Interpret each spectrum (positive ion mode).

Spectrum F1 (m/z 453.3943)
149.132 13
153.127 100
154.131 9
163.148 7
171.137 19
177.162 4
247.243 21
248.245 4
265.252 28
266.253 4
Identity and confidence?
Ion C28H53O4+, likely [M+H]+ of C28H52O4; structure open. Likely class: Fatty Acyls. Retention time: 6.7 min.
Peaks: 149.132 = C11H17+; 153.127 = C10H17O+; 163.148 = C12H19+; 171.137 = C10H19O2+; 265.252 = C18H33O+

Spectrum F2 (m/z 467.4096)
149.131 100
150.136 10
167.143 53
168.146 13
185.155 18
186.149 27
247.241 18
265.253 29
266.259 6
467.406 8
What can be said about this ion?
Lipid *OC(CCCCCCCC)CC(=O)O with * = one 18:1 acyl chain (C29H54O4, [M+H]+), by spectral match. Double-bond position and branching are not determined. Retention time: 6.9 min.
Peaks: 149.131 = C11H17+; 167.143 = C11H19O+; 247.241 = C18H31+; 265.253 = C18H33O+; 467.406 = precursor

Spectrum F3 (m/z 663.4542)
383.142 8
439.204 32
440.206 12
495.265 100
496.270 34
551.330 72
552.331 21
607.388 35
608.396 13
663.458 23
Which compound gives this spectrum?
Tris(2,4-di-tert-butylphenyl)phosphate, C42H63O4P, [M+H]+, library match (level 2). SMILES CC(C)(C)c1ccc(OP(=O)(Oc2ccc(C(C)(C)C)cc2C(C)(C)C)Oc2ccc(C(C)(C)C)cc2C(C)(C)C)c(C(C)(C)C)c1 A positional isomer or stereoisomer could give the same spectrum. (Organic acids and derivatives > Organic phosphoric acids and derivatives). Retention time: 7.8 min.
Peaks: 439.204 = C26H32O4P+; 495.265 = C30H40O4P+; 607.388 = C38H56O4P+ (loss of C4H8); 608.396 = C38H57O4P+•; 663.458 = precursor

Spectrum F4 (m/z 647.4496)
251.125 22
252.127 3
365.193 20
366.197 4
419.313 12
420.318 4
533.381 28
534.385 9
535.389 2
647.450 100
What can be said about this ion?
Ion C36H64NaO8+, likely [M+Na]+ of C36H64O8; structure open. Retention time: 6.7 min.
Peaks: 251.125 = C12H20NaO4+; 365.193 = C18H30NaO6+; 419.313 = C24H44NaO4+; 647.450 = precursor

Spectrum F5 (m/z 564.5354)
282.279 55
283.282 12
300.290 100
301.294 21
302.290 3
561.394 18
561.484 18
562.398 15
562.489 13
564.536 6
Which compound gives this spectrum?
Ion C36H70NO3+, likely [M+H]+ of C36H69NO3; structure open. Retention time: 8.6 min.
Peaks: 282.279 = C18H36NO+; 300.290 = C18H38NO2+; 564.536 = precursor

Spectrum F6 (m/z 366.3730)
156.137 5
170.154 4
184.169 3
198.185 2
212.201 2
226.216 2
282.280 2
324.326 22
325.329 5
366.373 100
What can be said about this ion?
Ion C24H48NO+, likely [M+H]+ of C24H47NO; structure open. Retention time: 6.4 min.
Peaks: 156.137 = C9H18NO+; 170.154 = C10H20NO+; 184.169 = C11H22NO+; 198.185 = C12H24NO+; 212.201 = C13H26NO+; 226.216 = C14H28NO+; 324.326 = C21H42NO+ (loss of C3H6); 366.373 = precursor

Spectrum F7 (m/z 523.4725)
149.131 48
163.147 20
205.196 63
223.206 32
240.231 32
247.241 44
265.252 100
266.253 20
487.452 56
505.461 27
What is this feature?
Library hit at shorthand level: *OCCCCCCCCCCCCCCC(=O)O with * = one 18:1 acyl chain | C33H62O4 | [M+H]+. The chain is known only by its carbons and double bonds. Retention time: 7.5 min.
Peaks: 149.131 = C11H17+; 163.147 = C12H19+; 223.206 = C15H27O+; 247.241 = C18H31+; 265.252 = C18H33O+; 505.461 = C33H61O3+ (loss of H2O)

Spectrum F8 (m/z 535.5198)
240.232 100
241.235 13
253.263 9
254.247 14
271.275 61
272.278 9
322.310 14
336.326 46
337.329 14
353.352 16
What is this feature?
Ion C34H67N2O2+, likely [M+H]+ of C34H66N2O2; structure open. Likely class: Fatty Acyls. Retention time: 7.3 min.
Peaks: 240.232 = C15H30NO+; 253.263 = C16H33N2+; 254.247 = C16H32NO+; 271.275 = C16H35N2O+; 322.310 = C21H40NO+; 336.326 = C22H42NO+; 353.352 = C22H45N2O+
Possible structures for C34H66N2O2 [M+H]+ (probability): CCCCCCCCC=CCCCCCCCC(=O)N(C)CCCNC(=O)CCCCCCCCCCC (in silico): 21%; not listed: 79%

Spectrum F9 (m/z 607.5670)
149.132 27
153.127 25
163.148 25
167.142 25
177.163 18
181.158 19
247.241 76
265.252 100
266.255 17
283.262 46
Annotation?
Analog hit: a known compound | CCCCCCCCCCCCCCCCCCCC(OC(=O)CCCCCCCCCCCC)C(=O)O | [M+H]+ | delta +68.0626 | +C5H8. That gives C39H74O4 ([M+H]+). Retention time: 10.3 min.
Peaks: 149.132 = C11H17+; 153.127 = C10H17O+; 163.148 = C12H19+; 167.142 = C11H19O+; 177.163 = C13H21+; 181.158 = C12H21O+; 247.241 = C18H31+; 265.252 = C18H33O+; 283.262 = C18H35O2+

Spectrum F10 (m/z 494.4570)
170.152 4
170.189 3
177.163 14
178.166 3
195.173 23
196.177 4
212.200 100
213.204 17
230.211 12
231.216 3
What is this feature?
The ion is C31H60NO3+. Likely class: Fatty Acyls. Retention time: 7.1 min.
Peaks: 177.163 = C13H21+; 195.173 = C13H23O+; 212.200 = C13H26NO+; 230.211 = C13H28NO2+

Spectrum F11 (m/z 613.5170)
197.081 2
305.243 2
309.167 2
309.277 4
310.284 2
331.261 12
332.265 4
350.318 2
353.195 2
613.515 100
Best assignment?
Ion C38H70NaO4+, likely [M+Na]+ of C38H70O4; structure open. Retention time: 9.2 min.
Peaks: 197.081 = C10H13O4+; 613.515 = precursor
Possible structures for C38H70O4 [M+Na]+ (probability): Polyoxyethylene dioleate, CCCCCCCCC=CCCCCCCCC(=O)OCCOC(=O)CCCCCCCC=CCCCCCCCC: 50%; Coixenolide, CCCCCCC=CCCCCCCCCCC(=O)OC(C)C(C)OC(=O)CCCCCCCC=CCCCCCC: 6%; not listed: 44%

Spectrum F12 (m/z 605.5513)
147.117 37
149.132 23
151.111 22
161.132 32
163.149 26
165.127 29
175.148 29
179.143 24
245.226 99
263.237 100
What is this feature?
The ion is C39H73O4+. Likely class: Fatty Acyls. Retention time: 9.6 min.
Peaks: 147.117 = C11H15+; 149.132 = C11H17+; 151.111 = C10H15O+; 161.132 = C12H17+; 163.149 = C12H19+; 165.127 = C11H17O+; 175.148 = C13H19+; 179.143 = C12H19O+; 245.226 = C18H29+; 263.237 = C18H31O+

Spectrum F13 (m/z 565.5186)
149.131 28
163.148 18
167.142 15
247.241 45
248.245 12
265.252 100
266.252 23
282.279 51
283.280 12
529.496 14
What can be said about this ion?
The ion is C36H69O4+. Likely class: Fatty Acyls. Retention time: 8.4 min.
Peaks: 163.148 = C12H19+; 167.142 = C11H19O+; 247.241 = C18H31+; 265.252 = C18H33O+; 529.496 = C36H65O2+ (loss of 2 H2O)

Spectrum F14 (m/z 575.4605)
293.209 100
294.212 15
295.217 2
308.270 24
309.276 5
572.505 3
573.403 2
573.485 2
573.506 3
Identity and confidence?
No confident match or formula. Retention time: 7.9 min.

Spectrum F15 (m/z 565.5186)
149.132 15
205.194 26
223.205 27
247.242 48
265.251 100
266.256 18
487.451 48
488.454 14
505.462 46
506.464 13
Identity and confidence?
The ion is C36H69O4+. Likely class: Fatty Acyls. Retention time: 9.1 min.
Peaks: 149.132 = C11H17+; 205.194 = C15H25+; 223.205 = C15H27O+; 247.242 = C18H31+; 265.251 = C18H33O+; 487.451 = C33H59O2+ (loss of C3H10O2); 505.462 = C33H61O3+ (loss of C3H8O)

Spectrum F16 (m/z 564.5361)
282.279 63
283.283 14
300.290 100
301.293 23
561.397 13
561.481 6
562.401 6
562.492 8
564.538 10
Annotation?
Ion C36H70NO3+, likely [M+H]+ of C36H69NO3; structure open. Retention time: 8.7 min.
Peaks: 282.279 = C18H36NO+; 300.290 = C18H38NO2+; 564.538 = precursor

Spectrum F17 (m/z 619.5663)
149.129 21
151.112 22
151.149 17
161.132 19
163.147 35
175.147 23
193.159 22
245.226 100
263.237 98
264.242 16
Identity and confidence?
The ion is C40H75O4+. Likely class: Fatty Acyls. Retention time: 10.0 min.
Peaks: 151.112 = C10H15O+; 151.149 = C11H19+; 161.132 = C12H17+; 163.147 = C12H19+; 175.147 = C13H19+; 193.159 = C13H21O+; 245.226 = C18H29+; 263.237 = C18H31O+

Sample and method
Instrument: maXis
This injection: run type: standard; material: synthetic acyl ester mixture with fatty acid C18:1; method: LC-MS/MS, maXis Q-ToF, positive mode
Dataset: Synthetic mixtures of acyl esters
